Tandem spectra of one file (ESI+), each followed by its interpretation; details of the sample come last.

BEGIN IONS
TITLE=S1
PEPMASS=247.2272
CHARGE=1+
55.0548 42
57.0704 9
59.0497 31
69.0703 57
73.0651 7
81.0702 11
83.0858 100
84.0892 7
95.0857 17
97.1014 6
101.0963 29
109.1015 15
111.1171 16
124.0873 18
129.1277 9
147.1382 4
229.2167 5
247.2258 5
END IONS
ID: Likely formula C14H30O3 ([M+H]+, ion C14H31O3+). Retention 3.9 min.
Peak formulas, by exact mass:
  55.0548 C4H7+
  57.0704 C4H9+
  59.0497 C3H7O+
  69.0703 C5H9+
  73.0651 C4H9O+
  81.0702 C6H9+
  83.0858 C6H11+
  95.0857 C7H11+
  97.1014 C7H13+
  101.0963 C6H13O+
  109.1015 C8H13+
  111.1171 C8H15+
  129.1277 C8H17O+
  147.1382 C8H19O2+
  229.2167 C14H29O2+ (loss of H2O)
  247.2258 precursor

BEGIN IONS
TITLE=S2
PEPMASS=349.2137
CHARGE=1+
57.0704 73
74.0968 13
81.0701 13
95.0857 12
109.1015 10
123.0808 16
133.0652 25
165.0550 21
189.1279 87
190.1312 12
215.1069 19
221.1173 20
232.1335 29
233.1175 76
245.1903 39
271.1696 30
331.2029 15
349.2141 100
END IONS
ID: Likely formula C19H28N2O4 ([M+H]+, ion C19H29N2O4+). Retention 3.9 min.
Peak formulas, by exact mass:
  57.0704 C4H9+
  74.0968 C4H12N+
  81.0701 C6H9+
  95.0857 C7H11+
  109.1015 C8H13+
  123.0808 C8H11O+
  133.0652 C9H9O+
  165.0550 C9H9O3+
  189.1279 C13H17O+
  215.1069 C14H15O2+
  221.1173 C13H17O3+
  232.1335 C14H18NO2+
  233.1175 C14H17O3+
  245.1903 C17H25O+
  271.1696 C18H23O2+ (loss of CH6N2O2)
  331.2029 C19H27N2O3+ (loss of H2O)
  349.2141 precursor

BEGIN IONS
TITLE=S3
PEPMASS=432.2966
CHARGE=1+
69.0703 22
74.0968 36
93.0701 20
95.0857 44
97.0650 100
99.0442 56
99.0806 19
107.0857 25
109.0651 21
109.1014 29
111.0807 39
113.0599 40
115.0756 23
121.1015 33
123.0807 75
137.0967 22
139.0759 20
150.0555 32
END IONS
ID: Composition C22H42NO7+; not identified further. Retention 3.9 min.
Peak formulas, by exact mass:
  69.0703 C5H9+
  93.0701 C7H9+
  95.0857 C7H11+
  97.0650 C6H9O+
  99.0442 C5H7O2+
  99.0806 C6H11O+
  107.0857 C8H11+
  109.0651 C7H9O+
  109.1014 C8H13+
  111.0807 C7H11O+
  113.0599 C6H9O2+
  115.0756 C6H11O2+
  123.0807 C8H11O+
  137.0967 C9H13O+
  139.0759 C8H11O2+
  150.0555 C8H8NO2+

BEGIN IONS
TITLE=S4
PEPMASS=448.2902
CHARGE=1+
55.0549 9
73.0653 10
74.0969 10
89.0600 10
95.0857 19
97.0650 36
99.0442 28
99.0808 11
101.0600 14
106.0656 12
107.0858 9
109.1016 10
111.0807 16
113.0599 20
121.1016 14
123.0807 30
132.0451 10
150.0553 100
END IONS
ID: Composition C22H42NO8+; not identified further. Retention 4.0 min.
Peak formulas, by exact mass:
  55.0549 C4H7+
  73.0653 C4H9O+
  89.0600 C4H9O2+
  95.0857 C7H11+
  97.0650 C6H9O+
  99.0442 C5H7O2+
  99.0808 C6H11O+
  101.0600 C5H9O2+
  107.0858 C8H11+
  109.1016 C8H13+
  111.0807 C7H11O+
  113.0599 C6H9O2+
  123.0807 C8H11O+
  150.0553 C8H8NO2+

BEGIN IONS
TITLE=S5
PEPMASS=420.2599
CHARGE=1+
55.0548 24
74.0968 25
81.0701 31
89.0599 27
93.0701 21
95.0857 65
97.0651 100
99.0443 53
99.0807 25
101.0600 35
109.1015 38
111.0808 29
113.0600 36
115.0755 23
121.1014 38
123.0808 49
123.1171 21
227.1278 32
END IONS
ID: Composition C20H38NO8+; not identified further. Retention 4.0 min.
Peak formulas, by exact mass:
  55.0548 C4H7+
  81.0701 C6H9+
  89.0599 C4H9O2+
  93.0701 C7H9+
  95.0857 C7H11+
  97.0651 C6H9O+
  99.0443 C5H7O2+
  99.0807 C6H11O+
  101.0600 C5H9O2+
  109.1015 C8H13+
  111.0808 C7H11O+
  113.0600 C6H9O2+
  115.0755 C6H11O2+
  123.0808 C8H11O+
  227.1278 C12H19O4+

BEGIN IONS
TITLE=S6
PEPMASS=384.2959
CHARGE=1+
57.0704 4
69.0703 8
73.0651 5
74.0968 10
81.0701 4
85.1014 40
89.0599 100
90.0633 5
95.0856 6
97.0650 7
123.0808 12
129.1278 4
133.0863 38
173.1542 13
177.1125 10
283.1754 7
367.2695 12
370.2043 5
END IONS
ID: Likely formula C18H38O7 ([M+NH4]+, ion C18H42NO7+). Class: Organooxygen compounds. Retention 4.0 min.
Structure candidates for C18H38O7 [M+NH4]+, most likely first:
  CCCCCCOCCOCCOCCOCCOCCOCCO (0.16)
  CCC(C)CCOCCOCCOCCOCCOCCOCCO (0.10)
  CC(C)CCCOCCOCCOCCOCCOCCOCCO (in silico) (0.04)
  other (0.70)
Peak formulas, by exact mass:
  57.0704 C4H9+
  69.0703 C5H9+
  73.0651 C4H9O+
  81.0701 C6H9+
  85.1014 C6H13+
  89.0599 C4H9O2+
  95.0856 C7H11+
  97.0650 C6H9O+
  123.0808 C8H11O+
  129.1278 C8H17O+
  133.0863 C6H13O3+
  173.1542 C10H21O2+
  177.1125 C8H17O4+
  283.1754 C12H27O7+
  367.2695 C18H39O7+ (loss of NH3)

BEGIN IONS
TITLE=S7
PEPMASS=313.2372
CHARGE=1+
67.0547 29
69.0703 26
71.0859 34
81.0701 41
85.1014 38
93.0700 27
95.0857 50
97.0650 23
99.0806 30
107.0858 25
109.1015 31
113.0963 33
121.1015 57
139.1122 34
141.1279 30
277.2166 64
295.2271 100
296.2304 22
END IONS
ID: Composition C18H33O4+; not identified further. Retention 4.1 min.
Peak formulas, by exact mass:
  67.0547 C5H7+
  69.0703 C5H9+
  71.0859 C5H11+
  81.0701 C6H9+
  85.1014 C6H13+
  93.0700 C7H9+
  95.0857 C7H11+
  97.0650 C6H9O+
  99.0806 C6H11O+
  107.0858 C8H11+
  109.1015 C8H13+
  113.0963 C7H13O+
  139.1122 C9H15O+
  141.1279 C9H17O+
  277.2166 C18H29O2+ (loss of 2 H2O)
  295.2271 C18H31O3+ (loss of H2O)

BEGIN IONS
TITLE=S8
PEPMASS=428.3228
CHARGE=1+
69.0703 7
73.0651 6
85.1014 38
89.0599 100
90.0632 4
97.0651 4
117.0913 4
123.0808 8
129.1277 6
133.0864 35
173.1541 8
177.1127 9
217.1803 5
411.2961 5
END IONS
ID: Likely formula C20H42O8 ([M+NH4]+, ion C20H46NO8+). Class: Organooxygen compounds. Retention 4.1 min.
Structure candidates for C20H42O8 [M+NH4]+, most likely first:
  CCCCCCOCCOCCOCCOCCOCCOCCOCCO (0.47)
  CCC(C)CCOCCOCCOCCOCCOCCOCCOCCO (0.12)
  other (0.41)
Peak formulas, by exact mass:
  69.0703 C5H9+
  73.0651 C4H9O+
  85.1014 C6H13+
  89.0599 C4H9O2+
  97.0651 C6H9O+
  117.0913 C6H13O2+
  123.0808 C8H11O+
  129.1277 C8H17O+
  133.0864 C6H13O3+
  173.1541 C10H21O2+
  177.1127 C8H17O4+
  217.1803 C12H25O3+
  411.2961 C20H43O8+ (loss of NH3)

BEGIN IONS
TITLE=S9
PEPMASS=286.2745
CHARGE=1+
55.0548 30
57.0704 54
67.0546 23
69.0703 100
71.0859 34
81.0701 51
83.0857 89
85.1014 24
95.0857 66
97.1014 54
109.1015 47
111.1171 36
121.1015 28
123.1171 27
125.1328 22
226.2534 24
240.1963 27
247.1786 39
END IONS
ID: Composition C17H36NO2+; not identified further. Retention 4.1 min.
Peak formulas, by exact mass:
  55.0548 C4H7+
  57.0704 C4H9+
  67.0546 C5H7+
  69.0703 C5H9+
  71.0859 C5H11+
  81.0701 C6H9+
  83.0857 C6H11+
  85.1014 C6H13+
  95.0857 C7H11+
  97.1014 C7H13+
  109.1015 C8H13+
  111.1171 C8H15+
  125.1328 C9H17+
  226.2534 C15H32N+ (loss of C2H4O2)

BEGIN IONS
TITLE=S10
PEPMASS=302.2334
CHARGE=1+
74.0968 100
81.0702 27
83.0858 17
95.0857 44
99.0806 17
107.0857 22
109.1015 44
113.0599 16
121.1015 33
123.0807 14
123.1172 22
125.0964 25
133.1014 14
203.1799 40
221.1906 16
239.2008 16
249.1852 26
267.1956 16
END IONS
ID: Composition C16H32NO4+; not identified further. Retention 4.1 min.
Peak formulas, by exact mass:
  74.0968 C4H12N+
  81.0702 C6H9+
  83.0858 C6H11+
  95.0857 C7H11+
  99.0806 C6H11O+
  107.0857 C8H11+
  109.1015 C8H13+
  113.0599 C6H9O2+
  123.0807 C8H11O+
  125.0964 C8H13O+
  133.1014 C10H13+
  203.1799 C15H23+ (loss of CH9NO4)
  221.1906 C15H25O+ (loss of CH7NO3)
  239.2008 C15H27O2+ (loss of CH5NO2)
  249.1852 C16H25O2+ (loss of 2 H2O + NH3)
  267.1956 C16H27O3+ (loss of H2O + NH3)

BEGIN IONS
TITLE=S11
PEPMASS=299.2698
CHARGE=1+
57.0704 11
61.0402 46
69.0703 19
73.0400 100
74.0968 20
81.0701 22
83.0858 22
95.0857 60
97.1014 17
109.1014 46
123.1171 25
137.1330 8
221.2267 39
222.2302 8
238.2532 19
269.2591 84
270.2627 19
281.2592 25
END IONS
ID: Composition C17H35N2O2+; not identified further. This ion alone may not settle the call. Retention 4.2 min.
Peak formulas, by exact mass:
  57.0704 C4H9+
  69.0703 C5H9+
  73.0400 C2H5N2O+
  74.0968 C4H12N+
  81.0701 C6H9+
  83.0858 C6H11+
  95.0857 C7H11+
  97.1014 C7H13+
  109.1014 C8H13+
  137.1330 C10H17+
  221.2267 C16H29+ (loss of CH6N2O2)
  238.2532 C16H32N+ (loss of CH3NO2)
  269.2591 C16H33N2O+ (loss of CH2O)
  281.2592 C17H33N2O+ (loss of H2O)

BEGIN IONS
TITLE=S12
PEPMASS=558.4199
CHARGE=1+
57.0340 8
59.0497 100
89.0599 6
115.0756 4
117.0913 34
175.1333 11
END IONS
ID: Best structure, with high confidence: PPG (9), CC(O)COC(C)COC(C)COC(C)COC(C)COC(C)COC(C)COC(C)COC(C)CO (C27H56O10, [M+NH4]+). Class: Organooxygen compounds. Retention 4.2 min.
Structure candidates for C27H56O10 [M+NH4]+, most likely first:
  PPG (9), CC(O)COC(C)COC(C)COC(C)COC(C)COC(C)COC(C)COC(C)COC(C)CO (0.96)
  other (0.04)
Peak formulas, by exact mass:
  57.0340 C3H5O+
  59.0497 C3H7O+
  89.0599 C4H9O2+ (piece *COC(C)CO)
  115.0756 C6H11O2+
  117.0913 C6H13O2+
  175.1333 C9H19O3+

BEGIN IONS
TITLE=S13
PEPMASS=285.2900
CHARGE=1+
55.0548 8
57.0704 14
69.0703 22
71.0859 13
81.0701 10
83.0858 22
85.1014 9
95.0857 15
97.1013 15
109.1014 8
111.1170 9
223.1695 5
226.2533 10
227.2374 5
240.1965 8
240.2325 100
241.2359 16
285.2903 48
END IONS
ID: Likely formula C17H36N2O ([M+H]+, ion C17H37N2O+). Retention 4.2 min.
Peak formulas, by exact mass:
  55.0548 C4H7+
  57.0704 C4H9+
  69.0703 C5H9+
  71.0859 C5H11+
  81.0701 C6H9+
  83.0858 C6H11+
  85.1014 C6H13+
  95.0857 C7H11+
  97.1013 C7H13+
  109.1014 C8H13+
  111.1170 C8H15+
  226.2533 C15H32N+ (loss of C2H5NO)
  227.2374 C15H31O+ (loss of C2H6N2)
  240.2325 C15H30NO+ (loss of C2H7N)
  285.2903 precursor

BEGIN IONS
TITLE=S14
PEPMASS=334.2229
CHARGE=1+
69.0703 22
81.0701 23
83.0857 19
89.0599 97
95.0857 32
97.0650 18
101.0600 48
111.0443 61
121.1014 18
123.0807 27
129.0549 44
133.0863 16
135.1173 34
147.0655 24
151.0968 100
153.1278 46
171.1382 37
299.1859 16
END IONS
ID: Composition C16H32NO6+; not identified further. Retention 4.3 min.
Peak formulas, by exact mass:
  69.0703 C5H9+
  81.0701 C6H9+
  83.0857 C6H11+
  89.0599 C4H9O2+
  95.0857 C7H11+
  97.0650 C6H9O+
  101.0600 C5H9O2+
  111.0443 C6H7O2+
  123.0807 C8H11O+
  129.0549 C6H9O3+
  133.0863 C6H13O3+
  135.1173 C10H15+
  147.0655 C6H11O4+
  151.0968 C6H15O4+
  153.1278 C10H17O+
  171.1382 C10H19O2+
  299.1859 C16H27O5+ (loss of H2O + NH3)

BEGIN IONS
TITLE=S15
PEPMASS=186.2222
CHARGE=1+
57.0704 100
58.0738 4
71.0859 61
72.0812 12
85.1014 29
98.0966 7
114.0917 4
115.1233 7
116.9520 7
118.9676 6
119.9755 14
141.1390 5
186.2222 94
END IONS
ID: Composition C12H28N+; not identified further. Class: Organonitrogen compounds. Retention 4.3 min.
Peak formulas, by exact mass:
  57.0704 C4H9+
  71.0859 C5H11+
  72.0812 C4H10N+
  85.1014 C6H13+
  186.2222 precursor

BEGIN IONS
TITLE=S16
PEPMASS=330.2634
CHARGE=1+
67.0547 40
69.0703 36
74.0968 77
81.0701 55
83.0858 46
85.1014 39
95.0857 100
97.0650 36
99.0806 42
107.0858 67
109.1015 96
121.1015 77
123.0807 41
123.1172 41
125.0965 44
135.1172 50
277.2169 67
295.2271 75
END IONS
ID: Composition C18H36NO4+; not identified further. Retention 4.3 min.
Peak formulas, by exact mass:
  67.0547 C5H7+
  69.0703 C5H9+
  81.0701 C6H9+
  83.0858 C6H11+
  85.1014 C6H13+
  95.0857 C7H11+
  97.0650 C6H9O+
  99.0806 C6H11O+
  107.0858 C8H11+
  109.1015 C8H13+
  123.0807 C8H11O+
  125.0965 C8H13O+
  135.1172 C10H15+
  277.2169 C18H29O2+ (loss of 2 H2O + NH3)
  295.2271 C18H31O3+ (loss of H2O + NH3)

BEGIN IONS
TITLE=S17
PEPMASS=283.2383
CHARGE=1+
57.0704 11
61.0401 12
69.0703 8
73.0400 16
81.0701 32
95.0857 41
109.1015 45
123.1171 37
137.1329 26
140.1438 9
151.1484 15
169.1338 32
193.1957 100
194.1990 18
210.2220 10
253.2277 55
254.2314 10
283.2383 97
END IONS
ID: Tentative composition C16H31N2O2+. Retention 4.3 min.
Peak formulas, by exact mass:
  57.0704 C4H9+
  69.0703 C5H9+
  73.0400 C2H5N2O+
  81.0701 C6H9+
  95.0857 C7H11+
  109.1015 C8H13+
  137.1329 C10H17+
  140.1438 C9H18N+
  151.1484 C11H19+
  169.1338 C9H17N2O+
  193.1957 C14H25+ (loss of C2H6N2O2)
  210.2220 C14H28N+ (loss of C2H3NO2)
  253.2277 C15H29N2O+ (loss of CH2O)
  283.2383 precursor

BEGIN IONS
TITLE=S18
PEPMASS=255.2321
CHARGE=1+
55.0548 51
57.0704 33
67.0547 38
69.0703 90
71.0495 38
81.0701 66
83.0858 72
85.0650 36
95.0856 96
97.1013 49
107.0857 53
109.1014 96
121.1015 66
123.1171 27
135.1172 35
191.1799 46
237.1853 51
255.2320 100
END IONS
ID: Composition C16H31O2+; not identified further. Retention 4.3 min.
Peak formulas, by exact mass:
  55.0548 C4H7+
  57.0704 C4H9+
  67.0547 C5H7+
  69.0703 C5H9+
  71.0495 C4H7O+
  81.0701 C6H9+
  83.0858 C6H11+
  85.0650 C5H9O+
  95.0856 C7H11+
  97.1013 C7H13+
  107.0857 C8H11+
  109.1014 C8H13+
  135.1172 C10H15+
  191.1799 C14H23+ (loss of C2H8O2)
  255.2320 precursor

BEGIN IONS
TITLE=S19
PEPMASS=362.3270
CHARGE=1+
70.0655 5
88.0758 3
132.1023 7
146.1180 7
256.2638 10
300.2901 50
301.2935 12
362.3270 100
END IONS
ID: Tentative composition C20H44NO4+. Retention 4.3 min.
Peak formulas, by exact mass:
  70.0655 C4H8N+
  88.0758 C4H10NO+
  132.1023 C6H14NO2+
  146.1180 C7H16NO2+
  256.2638 C16H34NO+
  300.2901 C18H38NO2+ (loss of C2H6O2)
  362.3270 precursor

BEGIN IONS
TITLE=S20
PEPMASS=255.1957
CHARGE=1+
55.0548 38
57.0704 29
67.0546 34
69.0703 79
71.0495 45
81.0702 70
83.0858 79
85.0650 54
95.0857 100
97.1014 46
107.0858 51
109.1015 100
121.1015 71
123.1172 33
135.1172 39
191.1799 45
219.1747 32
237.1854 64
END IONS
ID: Likely formula C15H26O3 ([M+H]+, ion C15H27O3+). Retention 4.3 min.
Peak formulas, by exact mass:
  55.0548 C4H7+
  57.0704 C4H9+
  67.0546 C5H7+
  69.0703 C5H9+
  71.0495 C4H7O+
  81.0702 C6H9+
  83.0858 C6H11+
  85.0650 C5H9O+
  95.0857 C7H11+
  97.1014 C7H13+
  107.0858 C8H11+
  109.1015 C8H13+
  135.1172 C10H15+
  191.1799 C14H23+ (loss of CH2O2 + H2O)
  219.1747 C15H23O+ (loss of 2 H2O)
  237.1854 C15H25O2+ (loss of H2O)

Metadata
Mass spectrometer: Q Exactive
Study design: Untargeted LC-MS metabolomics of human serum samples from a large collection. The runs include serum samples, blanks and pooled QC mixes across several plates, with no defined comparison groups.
Run type: blank
Title: U19 T1000 Serum Untargeted Metabolomics
